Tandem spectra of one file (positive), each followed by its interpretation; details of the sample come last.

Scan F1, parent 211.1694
95.0855	34	C7H11+ (C6H12O2 lost)
105.0336	51
107.0856	26	C8H11+ (C5H12O2 lost)
109.1013	100	C8H13+ (C5H10O2 lost)
119.0857	29
133.1014	25	C10H13+ (C3H10O2 lost)
135.1170	86	C10H15+ (C3H8O2 lost)
149.0598	80
151.1118	21	C10H15O+ (C3H8O lost)
175.1483	30	C13H19+ (2 H2O lost)
Annotation: C13H23O2+; most likely C13H22O2 as [M+H]+. No structure assigned. (p = 0.98). tR 3.5 min.

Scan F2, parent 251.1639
81.0700	39	C6H9+ (C9H14O3 lost)
85.0648	55	C5H9O+ (C10H14O2 lost)
93.0699	62	C7H9+ (C8H14O3 lost)
107.0856	50	C8H11+ (C7H12O3 lost)
111.0805	45	C7H11O+ (C8H12O2 lost)
123.0806	69	C8H11O+ (C7H12O2 lost)
133.1014	50	C10H13+ (C5H10O3 lost)
151.1119	38	C10H15O+ (C5H8O2 lost)
169.1223	85	C10H17O2+ (C5H6O lost)
251.1636	100	precursor
Annotation: The ion is C15H23O3+. (p = 1.00). tR 3.5 min.

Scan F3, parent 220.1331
69.0338	19	C4H5O+ (C9H13NO lost)
69.0702	100	C5H9+ (C8H9NO2 lost)
70.0735	5
90.9766	12
113.0598	7	C6H9O2+ (C7H9N lost)
132.0812	6	C9H10N+ (C4H8O2 lost)
161.0961	6	C11H13O+ (C2H5NO lost)
202.1230	46	C13H16NO+ (H2O lost)
203.1266	9
220.1332	12	precursor
Annotation: The ion is C13H18NO2+. (p = 0.95). tR 3.5 min.

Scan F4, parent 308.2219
99.0442	3	C5H7O2+
101.0598	26	C5H9O2+
109.0649	2	C7H9O+ (C11H21NO2 lost)
109.1013	2	C8H13+ (C10H17NO3 lost)
123.0806	2	C8H11O+ (C10H19NO2 lost)
273.1838	2
290.2114	28	C18H28NO2+ (H2O lost)
291.1956	3	C18H27O3+ (NH3 lost)
291.2148	5
308.2219	100	precursor
Annotation: The ion is C18H30NO3+. (p = 1.00). tR 3.5 min.

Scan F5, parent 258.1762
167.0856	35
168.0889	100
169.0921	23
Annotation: Unknown. tR 3.4 min.

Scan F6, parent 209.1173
83.0492	100	C5H7O+ (C7H10O2 lost)
93.0699	27	C7H9+ (C5H8O3 lost)
95.0855	31	C7H11+ (C5H6O3 lost)
105.0336	49	C7H5O+ (C5H12O2 lost)
107.0856	31	C8H11+ (C4H6O3 lost)
109.0649	23	C7H9O+ (C5H8O2 lost)
135.1171	36	C10H15+ (C2H2O3 lost)
149.0598	95	C9H9O2+ (C3H8O lost)
163.1117	25	C11H15O+ (CH2O2 lost)
209.1174	35	precursor
Annotation: The ion is C12H17O3+. (p = 1.00). tR 3.5 min.

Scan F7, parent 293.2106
95.0855	62	C7H11+ (C11H18O3 lost)
101.0597	84	C5H9O2+ (C13H20O lost)
105.0700	56	C8H9+ (C10H20O3 lost)
107.0856	100	C8H11+ (C10H18O3 lost)
119.0857	50	C9H11+ (C9H18O3 lost)
123.0806	64	C8H11O+ (C10H18O2 lost)
125.0962	49	C8H13O+ (C10H16O2 lost)
127.1120	60	C8H15O+ (C10H14O2 lost)
175.1482	46	C13H19+ (C5H10O3 lost)
193.1592	48	C13H21O+ (C5H8O2 lost)
Annotation: The ion is C18H29O3+. (p = 0.99). tR 3.5 min.

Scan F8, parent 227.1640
95.0491	48	C6H7O+ (C7H16O2 lost)
109.0649	31	C7H9O+ (C6H14O2 lost)
113.0598	100	C6H9O2+ (C7H14O lost)
127.0755	41	C7H11O2+ (C6H12O lost)
135.0806	33
147.1170	44	C11H15+ (C2H8O3 lost)
149.0598	43
151.1119	69	C10H15O+ (C3H8O2 lost)
193.1228	53	C12H17O2+ (CH6O lost)
211.1332	40	C12H19O3+ (CH4 lost)
Annotation: The ion is C13H23O3+. (p = 0.99). tR 3.4 min.

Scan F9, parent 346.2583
123.0807	43	C8H11O+
125.0963	62	C8H13O+
127.1119	44	C8H15O+
155.1068	39	C9H15O2+ (C9H21NO3 lost)
193.1593	67
211.1694	100	C13H23O2+ (C5H13NO3 lost)
222.1124	94
275.2004	53	C18H27O2+ (H9NO3 lost)
293.2110	61	C18H29O3+ (2 H2O + NH3 lost)
311.2216	89	C18H31O4+ (H2O + NH3 lost)
Annotation: C18H36NO5+; most likely C18H32O5 as [M+NH4]+. No structure assigned. (p = 0.91). tR 3.5 min.

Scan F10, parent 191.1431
107.0856	11	C8H11+ (C5H8O lost)
121.1013	10	C9H13+ (C4H6O lost)
128.0194	12
133.1014	100	C10H13+ (C3H6O lost)
134.1047	11
135.0806	8	C9H11O+ (C4H8 lost)
135.1169	10	C10H15+ (C3H4O lost)
137.0964	20	C9H13O+ (C4H6 lost)
149.1325	11	C11H17+ (C2H2O lost)
191.1432	11	precursor
Annotation: The ion is C13H19O+. (p = 1.00). tR 3.5 min.
Structure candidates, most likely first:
- 0.07 CC1=CC(=O)CC(C)(C)C1C=CC(C)O as [M+H-H2O]+
- 0.05 4-(2,6,6-Trimethylcyclohexa-1,3-dienyl)but-3-en-2-one, CC(=O)C=CC1=C(C)C=CCC1(C)C as [M+H]+
- 0.04 CC(=O)C=CC1C(C)=CCC(O)C1(C)C as [M+H-H2O]+
- 0.03 Megastigmatrienone, C=CC=CC1C(C)=CC(=O)CC1(C)C as [M+H]+
- 0.81 other

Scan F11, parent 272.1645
88.0757	18	C4H10NO+ from *CC[N+](C)(C)[O-]
155.0855	2	C12H11+ (C5H11NO2 lost)
167.0856	100	C13H11+ from *C(c1ccccc1)c1ccccc1
168.0889	15
183.0808	3
272.1643	3	precursor
Annotation: Neutral formula C17H21NO2 ([M+H]+); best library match Diphenhydramine-N-oxide, SMILES C[N+](C)([O-])CCOC(c1ccccc1)c1ccccc1. tR 3.5 min.

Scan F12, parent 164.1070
71.0494	6	C4H7O+ (C6H7N lost)
94.0651	100	C6H8N+ (C4H6O lost)
95.0685	8
105.0698	3
106.0652	3
107.0856	3
120.0809	14	C8H10N+ (C2H4O lost)
123.0804	3
124.0873	3
164.1071	67	precursor
Annotation: C10H14NO+; most likely C10H13NO as [M+H]+. No structure assigned. (p = 0.97). tR 3.5 min.

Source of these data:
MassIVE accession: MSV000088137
